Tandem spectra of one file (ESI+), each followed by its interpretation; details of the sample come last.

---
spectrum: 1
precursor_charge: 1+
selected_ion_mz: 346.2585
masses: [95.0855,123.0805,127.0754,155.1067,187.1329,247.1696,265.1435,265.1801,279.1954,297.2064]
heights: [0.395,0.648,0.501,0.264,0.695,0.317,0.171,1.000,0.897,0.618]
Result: C18H36NO5+; most likely C18H32O5 as [M+NH4]+. No structure assigned. (p = 0.99). Observed at 19.5 min.
Annotated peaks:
  95.0855 = C7H11+
  123.0805 = C8H11O+
  127.0754 = C7H11O2+
  155.1067 = C9H15O2+
  187.1329 = C10H19O3+
  247.1696 = C16H23O2+ loss of C2H13NO3
  265.1801 = C16H25O3+ loss of C2H11NO2
  279.1954 = C17H27O3+ loss of CH9NO2
  297.2064 = C17H29O4+ loss of CH7NO

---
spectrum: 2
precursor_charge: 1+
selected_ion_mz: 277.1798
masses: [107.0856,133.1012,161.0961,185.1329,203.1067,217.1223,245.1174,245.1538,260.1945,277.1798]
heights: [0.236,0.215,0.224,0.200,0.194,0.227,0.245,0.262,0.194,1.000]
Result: Ion formula C17H25O3+; adduct and structure open. (p = 1.00). Observed at 19.8 min.
Annotated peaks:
  107.0856 = C8H11+
  133.1012 = C10H13+
  161.0961 = C11H13O+
  185.1329 = C14H17+ loss of C3H8O3
  203.1067 = C13H15O2+ loss of C4H10O
  217.1223 = C14H17O2+ loss of C3H8O
  245.1538 = C16H21O2+ loss of CH4O
  277.1798 = precursor

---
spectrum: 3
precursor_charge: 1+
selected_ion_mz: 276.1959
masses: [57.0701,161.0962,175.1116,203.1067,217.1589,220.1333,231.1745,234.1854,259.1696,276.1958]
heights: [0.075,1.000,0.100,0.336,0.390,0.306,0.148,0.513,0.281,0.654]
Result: Ion formula C17H26NO2+; adduct and structure open. (p = 0.98). Observed at 19.6 min.
Annotated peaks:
  57.0701 = C4H9+
  161.0962 = C11H13O+
  175.1116 = C12H15O+
  203.1067 = C13H15O2+ loss of C4H11N
  217.1589 = C15H21O+ loss of C2H5NO
  220.1333 = C13H18NO2+ loss of C4H8
  231.1745 = C16H23O+ loss of CH3NO
  234.1854 = C15H24NO+ loss of C2H2O
  259.1696 = C17H23O2+ loss of NH3
  276.1958 = precursor

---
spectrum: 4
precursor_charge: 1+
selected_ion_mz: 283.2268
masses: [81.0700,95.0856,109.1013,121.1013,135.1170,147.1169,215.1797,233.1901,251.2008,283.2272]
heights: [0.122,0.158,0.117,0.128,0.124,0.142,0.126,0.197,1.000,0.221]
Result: Ion formula C17H31O3+; adduct and structure open. (p = 0.99). Observed at 19.8 min.
Annotated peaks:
  81.0700 = C6H9+
  95.0856 = C7H11+
  109.1013 = C8H13+
  121.1013 = C9H13+
  135.1170 = C10H15+
  147.1169 = C11H15+
  215.1797 = C16H23+ loss of CH8O3
  233.1901 = C16H25O+ loss of CH6O2
  251.2008 = C16H27O2+ loss of CH4O
  283.2272 = precursor

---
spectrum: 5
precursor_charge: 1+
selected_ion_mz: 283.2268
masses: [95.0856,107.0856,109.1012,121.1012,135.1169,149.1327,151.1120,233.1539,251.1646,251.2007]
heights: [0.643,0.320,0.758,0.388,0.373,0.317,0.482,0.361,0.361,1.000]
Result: Ion formula C17H31O3+; adduct and structure open. (p = 0.99). Observed at 19.4 min.
Annotated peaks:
  95.0856 = C7H11+
  107.0856 = C8H11+
  109.1012 = C8H13+
  121.1012 = C9H13+
  135.1169 = C10H15+
  149.1327 = C11H17+
  151.1120 = C10H15O+
  251.2007 = C16H27O2+ loss of CH4O

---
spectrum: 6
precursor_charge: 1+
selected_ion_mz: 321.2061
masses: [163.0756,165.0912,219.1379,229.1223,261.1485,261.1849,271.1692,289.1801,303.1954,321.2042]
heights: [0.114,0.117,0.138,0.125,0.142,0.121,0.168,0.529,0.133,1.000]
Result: No confident match or formula. Observed at 19.7 min.

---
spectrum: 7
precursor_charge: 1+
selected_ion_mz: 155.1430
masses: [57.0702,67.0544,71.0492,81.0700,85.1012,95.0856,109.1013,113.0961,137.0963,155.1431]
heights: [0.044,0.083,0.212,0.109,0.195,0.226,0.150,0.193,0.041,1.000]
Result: Ion formula C10H19O+; adduct and structure open. (p = 1.00). Observed at 19.8 min.
Annotated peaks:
  57.0702 = C4H9+ loss of C6H10O
  67.0544 = C5H7+ loss of C5H12O
  71.0492 = C4H7O+ loss of C6H12
  81.0700 = C6H9+ loss of C4H10O
  85.1012 = C6H13+ loss of C4H6O
  95.0856 = C7H11+ loss of C3H8O
  109.1013 = C8H13+ loss of C2H6O
  113.0961 = C7H13O+ loss of C3H6
  155.1431 = precursor

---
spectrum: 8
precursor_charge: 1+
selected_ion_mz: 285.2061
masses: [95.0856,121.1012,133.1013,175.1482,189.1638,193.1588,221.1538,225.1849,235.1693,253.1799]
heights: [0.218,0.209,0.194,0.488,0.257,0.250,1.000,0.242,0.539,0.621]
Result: C16H29O4+; most likely C16H28O4 as [M+H]+. No structure assigned. (p = 0.84). Observed at 19.5 min.
Annotated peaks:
  95.0856 = C7H11+
  121.1012 = C9H13+
  133.1013 = C10H13+
  175.1482 = C13H19+
  189.1638 = C14H21+ loss of C2H8O4
  193.1588 = C13H21O+ loss of C3H8O3
  221.1538 = C14H21O2+ loss of C2H8O2
  225.1849 = C14H25O2+ loss of C2H4O2
  235.1693 = C15H23O2+ loss of CH6O2
  253.1799 = C15H25O3+ loss of CH4O

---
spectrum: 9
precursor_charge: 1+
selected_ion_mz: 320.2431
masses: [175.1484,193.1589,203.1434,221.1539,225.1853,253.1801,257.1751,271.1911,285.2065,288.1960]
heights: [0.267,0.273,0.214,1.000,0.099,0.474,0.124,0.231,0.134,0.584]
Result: C16H34NO5+; most likely C16H30O5 as [M+NH4]+. No structure assigned. (p = 0.99). Observed at 19.9 min.
Annotated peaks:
  175.1484 = C13H19+
  193.1589 = C13H21O+
  203.1434 = C14H19O+
  221.1539 = C14H21O2+ loss of C2H13NO3
  225.1853 = C14H25O2+ loss of C2H9NO3
  253.1801 = C15H25O3+ loss of CH9NO2
  257.1751 = C14H25O4+ loss of C2H9NO
  271.1911 = C15H27O4+ loss of CH7NO
  285.2065 = C16H29O4+ loss of H2O + NH3

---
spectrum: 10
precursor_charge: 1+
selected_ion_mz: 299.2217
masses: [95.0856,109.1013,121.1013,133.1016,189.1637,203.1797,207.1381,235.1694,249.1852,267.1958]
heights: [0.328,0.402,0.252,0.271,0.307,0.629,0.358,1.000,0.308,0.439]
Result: C17H31O4+; most likely C17H30O4 as [M+H]+. No structure assigned. (p = 0.87). Observed at 19.6 min.
Annotated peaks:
  95.0856 = C7H11+
  109.1013 = C8H13+
  121.1013 = C9H13+
  133.1016 = C10H13+
  189.1637 = C14H21+
  203.1797 = C15H23+ loss of C2H8O4
  235.1694 = C15H23O2+ loss of C2H8O2
  249.1852 = C16H25O2+ loss of CH6O2
  267.1958 = C16H27O3+ loss of CH4O

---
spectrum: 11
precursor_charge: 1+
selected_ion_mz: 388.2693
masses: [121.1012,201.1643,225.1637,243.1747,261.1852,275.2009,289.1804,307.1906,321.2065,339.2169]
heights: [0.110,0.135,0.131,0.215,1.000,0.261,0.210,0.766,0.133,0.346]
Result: C20H38NO6+; most likely C20H34O6 as [M+NH4]+. No structure assigned. (p = 0.97). Observed at 19.8 min.
Annotated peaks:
  121.1012 = C9H13+
  201.1643 = C15H21+
  225.1637 = C17H21+
  243.1747 = C17H23O+
  261.1852 = C17H25O2+
  275.2009 = C18H27O2+
  289.1804 = C18H25O3+ loss of C2H13NO3
  307.1906 = C18H27O4+ loss of C2H11NO2
  321.2065 = C19H29O4+ loss of CH9NO2
  339.2169 = C19H31O5+ loss of CH7NO

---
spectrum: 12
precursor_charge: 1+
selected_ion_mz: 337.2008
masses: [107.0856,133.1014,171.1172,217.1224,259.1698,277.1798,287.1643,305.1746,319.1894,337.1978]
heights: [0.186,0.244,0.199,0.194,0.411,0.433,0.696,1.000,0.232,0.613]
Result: Unknown. Observed at 19.7 min.

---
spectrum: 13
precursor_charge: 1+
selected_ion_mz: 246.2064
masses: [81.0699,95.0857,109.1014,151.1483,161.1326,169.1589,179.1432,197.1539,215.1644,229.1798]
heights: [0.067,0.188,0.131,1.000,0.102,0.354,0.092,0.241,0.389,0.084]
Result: Ion formula C13H28NO3+; adduct and structure open. (p = 1.00). Observed at 19.6 min.
Annotated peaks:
  81.0699 = C6H9+
  95.0857 = C7H11+
  109.1014 = C8H13+
  151.1483 = C11H19+ loss of C2H9NO3
  161.1326 = C12H17+ loss of CH11NO3
  169.1589 = C11H21O+ loss of C2H7NO2
  179.1432 = C12H19O+ loss of CH9NO2
  197.1539 = C12H21O2+ loss of CH7NO
  215.1644 = C12H23O3+ loss of CH5N
  229.1798 = C13H25O3+ loss of NH3

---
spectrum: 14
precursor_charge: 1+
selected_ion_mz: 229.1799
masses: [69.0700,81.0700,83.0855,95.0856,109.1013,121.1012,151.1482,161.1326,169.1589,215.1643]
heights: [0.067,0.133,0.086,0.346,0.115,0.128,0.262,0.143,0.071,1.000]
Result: Ion formula C13H25O3+; adduct and structure open. Class: Fatty Acyls. (p = 1.00). Observed at 19.7 min.
Annotated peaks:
  69.0700 = C5H9+
  81.0700 = C6H9+
  83.0855 = C6H11+
  95.0856 = C7H11+
  109.1013 = C8H13+
  121.1012 = C9H13+
  151.1482 = C11H19+ loss of C2H6O3
  161.1326 = C12H17+ loss of CH8O3
  169.1589 = C11H21O+ loss of C2H4O2
  215.1643 = C12H23O3+ loss of CH2

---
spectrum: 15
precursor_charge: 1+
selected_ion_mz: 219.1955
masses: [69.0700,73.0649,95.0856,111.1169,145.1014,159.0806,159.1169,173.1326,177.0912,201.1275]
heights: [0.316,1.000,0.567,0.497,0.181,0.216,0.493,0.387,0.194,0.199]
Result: C12H27O3+; most likely C12H26O3 as [M+H]+. No structure assigned. (p = 0.95). Observed at 19.4 min.
Annotated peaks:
  69.0700 = C5H9+
  73.0649 = C4H9O+
  95.0856 = C7H11+
  111.1169 = C8H15+
Structure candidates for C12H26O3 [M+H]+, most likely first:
  8,8-Dimethoxy-2,6-dimethyl-2-octanol, COC(CC(C)CCCC(C)(C)O)OC, p=0.15
  something else, p=0.85

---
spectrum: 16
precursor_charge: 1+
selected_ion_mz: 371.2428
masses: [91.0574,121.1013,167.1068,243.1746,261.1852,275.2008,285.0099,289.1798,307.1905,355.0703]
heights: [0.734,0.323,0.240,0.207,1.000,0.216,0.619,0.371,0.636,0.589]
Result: C20H35O6+; most likely C20H34O6 as [M+H]+. No structure assigned. (p = 0.90). Observed at 19.8 min.
Annotated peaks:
  121.1013 = C9H13+
  167.1068 = C10H15O2+
  243.1746 = C17H23O+
  261.1852 = C17H25O2+
  275.2008 = C18H27O2+ loss of C2H8O4
  289.1798 = C18H25O3+ loss of C2H10O3
  307.1905 = C18H27O4+ loss of C2H8O2

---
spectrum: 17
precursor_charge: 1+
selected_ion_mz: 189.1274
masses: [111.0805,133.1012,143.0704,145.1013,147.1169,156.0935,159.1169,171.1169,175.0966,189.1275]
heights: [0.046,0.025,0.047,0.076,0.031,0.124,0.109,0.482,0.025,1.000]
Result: Ion formula C13H17O+; adduct and structure open. (p = 1.00). Observed at 19.5 min.
Annotated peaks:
  111.0805 = C7H11O+ loss of C6H6
  133.1012 = C10H13+ loss of C3H4O
  145.1013 = C11H13+ loss of C2H4O
  147.1169 = C11H15+ loss of C2H2O
  156.0935 = C12H12+•
  159.1169 = C12H15+ loss of CH2O
  171.1169 = C13H15+ loss of H2O
  189.1275 = precursor

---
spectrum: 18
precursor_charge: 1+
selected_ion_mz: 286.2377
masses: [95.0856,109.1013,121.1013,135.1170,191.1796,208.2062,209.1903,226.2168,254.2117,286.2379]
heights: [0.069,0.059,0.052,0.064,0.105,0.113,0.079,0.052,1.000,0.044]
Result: C16H32NO3+; most likely C16H31NO3 as [M+H]+. No structure assigned. (p = 0.98). Observed at 19.8 min.
Annotated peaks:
  95.0856 = C7H11+
  109.1013 = C8H13+
  121.1013 = C9H13+
  135.1170 = C10H15+
  191.1796 = C14H23+ loss of C2H9NO3
  208.2062 = C14H26N+ loss of C2H6O3
  209.1903 = C14H25O+ loss of C2H7NO2
  226.2168 = C14H28NO+ loss of C2H4O2
  254.2117 = C15H28NO2+ loss of CH4O
  286.2379 = precursor

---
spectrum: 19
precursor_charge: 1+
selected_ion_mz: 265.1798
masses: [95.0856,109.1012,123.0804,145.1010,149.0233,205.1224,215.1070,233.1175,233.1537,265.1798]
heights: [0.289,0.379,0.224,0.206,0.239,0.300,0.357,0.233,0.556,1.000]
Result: Ion formula C16H25O3+; adduct and structure open. (p = 1.00). Observed at 19.5 min.
Annotated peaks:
  95.0856 = C7H11+
  109.1012 = C8H13+
  123.0804 = C8H11O+
  145.1010 = C11H13+
  205.1224 = C13H17O2+ loss of C3H8O
  233.1537 = C15H21O2+ loss of CH4O
  265.1798 = precursor

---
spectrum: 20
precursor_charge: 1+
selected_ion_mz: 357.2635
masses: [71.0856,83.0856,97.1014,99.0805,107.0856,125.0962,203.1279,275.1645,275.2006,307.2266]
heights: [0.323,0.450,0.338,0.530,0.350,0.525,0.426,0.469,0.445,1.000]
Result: C20H37O5+; most likely C20H36O5 as [M+H]+. No structure assigned. (p = 0.96). Observed at 19.6 min.
Annotated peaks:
  71.0856 = C5H11+
  83.0856 = C6H11+
  97.1014 = C7H13+
  99.0805 = C6H11O+
  107.0856 = C8H11+
  125.0962 = C8H13O+
  203.1279 = C10H19O4+
  275.2006 = C18H27O2+ loss of C2H10O3
  307.2266 = C19H31O3+ loss of CH6O2

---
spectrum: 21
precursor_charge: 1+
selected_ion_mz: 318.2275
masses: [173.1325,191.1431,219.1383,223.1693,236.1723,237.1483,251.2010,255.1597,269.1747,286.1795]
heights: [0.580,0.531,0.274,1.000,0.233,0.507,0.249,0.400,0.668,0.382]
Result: C16H32NO5+; most likely C16H28O5 as [M+NH4]+. No structure assigned. (p = 0.93). Observed at 19.5 min.
Annotated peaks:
  173.1325 = C13H17+
  191.1431 = C13H19O+
  219.1383 = C14H19O2+ loss of C2H13NO3
  223.1693 = C14H23O2+ loss of C2H9NO3
  237.1483 = C14H21O3+ loss of C2H11NO2
  255.1597 = C14H23O4+ loss of C2H9NO
  269.1747 = C15H25O4+ loss of CH7NO

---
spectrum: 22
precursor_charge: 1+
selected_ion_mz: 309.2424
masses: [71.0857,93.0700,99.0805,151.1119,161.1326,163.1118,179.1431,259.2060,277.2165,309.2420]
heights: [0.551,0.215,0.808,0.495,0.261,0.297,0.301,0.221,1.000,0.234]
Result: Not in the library, but it fragments like FA 18:3;O offset by +14.0157 = +CH2. 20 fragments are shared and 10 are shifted. Likely C19H32O3, observed as [M+H]+. Treat the relationship as a lead only. Observed at 19.8 min.
Annotated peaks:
  71.0857 = C5H11+
  93.0700 = C7H9+
  99.0805 = C6H11O+
  151.1119 = C10H15O+
  161.1326 = C12H17+
  163.1118 = C11H15O+
  179.1431 = C12H19O+
  277.2165 = C18H29O2+ loss of CH4O
  309.2420 = precursor

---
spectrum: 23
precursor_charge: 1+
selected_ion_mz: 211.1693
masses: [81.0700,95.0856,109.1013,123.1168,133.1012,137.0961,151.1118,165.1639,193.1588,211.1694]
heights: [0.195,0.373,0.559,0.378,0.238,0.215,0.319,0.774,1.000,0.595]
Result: Ion formula C13H23O2+; adduct and structure open. (p = 1.00). Observed at 19.7 min.
Annotated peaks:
  81.0700 = C6H9+
  95.0856 = C7H11+
  109.1013 = C8H13+
  123.1168 = C9H15+ loss of C4H8O2
  133.1012 = C10H13+ loss of C3H10O2
  137.0961 = C9H13O+ loss of C4H10O
  151.1118 = C10H15O+ loss of C3H8O
  165.1639 = C12H21+ loss of CH2O2
  193.1588 = C13H21O+ loss of H2O
  211.1694 = precursor

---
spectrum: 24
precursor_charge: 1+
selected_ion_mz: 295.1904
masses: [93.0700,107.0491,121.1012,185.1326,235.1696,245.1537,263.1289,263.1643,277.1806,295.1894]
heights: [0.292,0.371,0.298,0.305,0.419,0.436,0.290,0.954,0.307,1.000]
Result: Ion formula C17H27O4+; adduct and structure open. (p = 1.00). Observed at 19.6 min.
Annotated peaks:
  93.0700 = C7H9+
  107.0491 = C7H7O+
  121.1012 = C9H13+
  185.1326 = C14H17+
  235.1696 = C15H23O2+ loss of C2H4O2
  245.1537 = C16H21O2+ loss of CH6O2
  263.1643 = C16H23O3+ loss of CH4O
  277.1806 = C17H25O3+ loss of H2O
  295.1894 = precursor

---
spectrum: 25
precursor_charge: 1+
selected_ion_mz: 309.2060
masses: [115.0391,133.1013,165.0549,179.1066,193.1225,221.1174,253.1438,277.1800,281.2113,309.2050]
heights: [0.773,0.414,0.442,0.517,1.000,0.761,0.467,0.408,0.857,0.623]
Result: Ion formula C18H29O4+; adduct and structure open. (p = 1.00). Observed at 19.6 min.
Annotated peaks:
  115.0391 = C5H7O3+
  133.1013 = C10H13+
  165.0549 = C9H9O3+
  179.1066 = C11H15O2+
  193.1225 = C12H17O2+
  221.1174 = C13H17O3+ loss of C5H12O
  253.1438 = C14H21O4+ loss of C4H8
  277.1800 = C17H25O3+ loss of CH4O
  281.2113 = C17H29O3+ loss of CO
  309.2050 = precursor

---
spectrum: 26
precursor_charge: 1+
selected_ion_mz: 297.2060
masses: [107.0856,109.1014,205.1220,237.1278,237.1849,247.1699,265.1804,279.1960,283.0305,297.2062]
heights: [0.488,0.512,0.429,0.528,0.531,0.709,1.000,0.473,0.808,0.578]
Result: Ion formula C17H29O4+; adduct and structure open. (p = 0.99). Observed at 19.9 min.
Annotated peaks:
  107.0856 = C8H11+
  109.1014 = C8H13+
  237.1849 = C15H25O2+ loss of C2H4O2
  247.1699 = C16H23O2+ loss of CH6O2
  265.1804 = C16H25O3+ loss of CH4O
  279.1960 = C17H27O3+ loss of H2O
  297.2062 = precursor

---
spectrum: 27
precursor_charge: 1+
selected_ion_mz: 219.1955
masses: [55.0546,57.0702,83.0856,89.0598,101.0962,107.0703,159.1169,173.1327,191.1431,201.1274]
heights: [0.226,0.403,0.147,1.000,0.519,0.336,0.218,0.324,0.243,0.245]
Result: C12H27O3+; most likely C12H26O3 as [M+H]+. No structure assigned. Class: Organooxygen compounds. (p = 0.94). Observed at 19.9 min.
Annotated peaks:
  55.0546 = C4H7+
  57.0702 = C4H9+
  83.0856 = C6H11+
  101.0962 = C6H13O+
  107.0703 = C4H11O3+

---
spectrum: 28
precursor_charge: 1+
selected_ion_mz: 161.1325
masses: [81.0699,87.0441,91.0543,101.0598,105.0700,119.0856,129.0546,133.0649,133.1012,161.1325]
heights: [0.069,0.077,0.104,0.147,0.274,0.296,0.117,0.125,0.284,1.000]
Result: Ion formula C12H17+; adduct and structure open. (p = 1.00). Observed at 19.7 min.
Annotated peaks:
  81.0699 = C6H9+ loss of C6H8
  91.0543 = C7H7+ loss of C5H10
  105.0700 = C8H9+ loss of C4H8
  119.0856 = C9H11+ loss of C3H6
  133.1012 = C10H13+ loss of C2H4
  161.1325 = precursor
Structure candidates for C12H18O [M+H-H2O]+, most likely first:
  Propofol, CC(C)c1cccc(C(C)C)c1O, p=0.12
  p-Hydroxydiisopropylbenzene, CC(C)c1ccc(C(C)(C)O)cc1, p=0.04
  something else, p=0.84

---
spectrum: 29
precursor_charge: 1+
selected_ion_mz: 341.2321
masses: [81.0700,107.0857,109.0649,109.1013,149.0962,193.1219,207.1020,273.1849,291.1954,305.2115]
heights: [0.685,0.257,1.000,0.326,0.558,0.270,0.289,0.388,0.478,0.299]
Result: Ion formula C19H33O5+; adduct and structure open. (p = 0.99). Observed at 19.4 min.
Annotated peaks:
  81.0700 = C6H9+
  107.0857 = C8H11+
  109.0649 = C7H9O+
  109.1013 = C8H13+
  149.0962 = C10H13O+
  193.1219 = C12H17O2+
  273.1849 = C18H25O2+ loss of CH8O3
  291.1954 = C18H27O3+ loss of CH6O2
  305.2115 = C19H29O3+ loss of 2 H2O

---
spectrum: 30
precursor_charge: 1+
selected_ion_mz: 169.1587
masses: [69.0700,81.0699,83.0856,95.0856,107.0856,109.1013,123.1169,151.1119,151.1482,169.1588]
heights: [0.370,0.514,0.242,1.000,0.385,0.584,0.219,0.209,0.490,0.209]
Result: C11H21O+; most likely C11H20O as [M+H]+. No structure assigned. (p = 0.88). Observed at 19.7 min.
Annotated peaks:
  69.0700 = C5H9+
  81.0699 = C6H9+ loss of C5H12O
  83.0856 = C6H11+ loss of C5H10O
  95.0856 = C7H11+ loss of C4H10O
  107.0856 = C8H11+ loss of C3H10O
  109.1013 = C8H13+ loss of C3H8O
  123.1169 = C9H15+ loss of C2H6O
  151.1482 = C11H19+ loss of H2O
  169.1588 = precursor
Structure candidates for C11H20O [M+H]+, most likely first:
  4,8-Dimethylnona-3,7-dien-2-ol, CC(C)=CCCC(C)=CC(C)O, p=0.05
  5,7-dimethylnon-5-en-2-one, CCC(C)C=C(C)CCC(C)=O, p=0.05
  6,8-dimethylnon-5-en-2-one, CC(=O)CCC=C(C)CC(C)C, p=0.05
  5-methyldec-5-en-2-one, CCCCC=C(C)CCC(C)=O, p=0.05
  something else, p=0.80

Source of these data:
Listed for the study as a whole: Synechococcus, environmental samples
Acquired on: Q Exactive HF
Preparation in this study: Extracts analysed by reversed-phase LC-MS/MS on a Q Exactive HF in positive mode; triplicate injections.
Method: positive mode LC-MS/MS, Q Exactive HF
Data set: DOM Interlab-LCMS 2021 - Lab24
MassIVE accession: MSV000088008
